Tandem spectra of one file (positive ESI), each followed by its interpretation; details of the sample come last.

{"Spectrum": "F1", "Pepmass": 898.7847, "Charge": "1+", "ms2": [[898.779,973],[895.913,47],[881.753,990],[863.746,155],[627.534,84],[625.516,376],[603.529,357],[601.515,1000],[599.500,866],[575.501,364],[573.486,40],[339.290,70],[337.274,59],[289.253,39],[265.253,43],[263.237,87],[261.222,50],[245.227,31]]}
Formula only (level 4): ion C57H104NO6+; adduct uncertain. RT 10.2 min.

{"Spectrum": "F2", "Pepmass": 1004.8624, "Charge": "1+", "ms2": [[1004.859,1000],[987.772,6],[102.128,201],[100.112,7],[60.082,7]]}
The ion is C65H114NO6+. Likely class: Glycerolipids. Confidence 0.92. RT 10.0 min.

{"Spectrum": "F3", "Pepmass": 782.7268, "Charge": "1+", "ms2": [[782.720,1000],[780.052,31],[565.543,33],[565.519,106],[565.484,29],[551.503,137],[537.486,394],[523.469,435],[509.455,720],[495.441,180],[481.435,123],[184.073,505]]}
Peaks explained: 509.455 C32H61O4+, 495.441 C31H59O4+. C48H92O6, seen as [M+NH4]+: TG 45:0. RT 10.2 min.

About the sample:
Organism or sample type: Homo sapiens
Material: plasma
Method: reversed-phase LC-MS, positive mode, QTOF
Treatment: peak exercise
Clinical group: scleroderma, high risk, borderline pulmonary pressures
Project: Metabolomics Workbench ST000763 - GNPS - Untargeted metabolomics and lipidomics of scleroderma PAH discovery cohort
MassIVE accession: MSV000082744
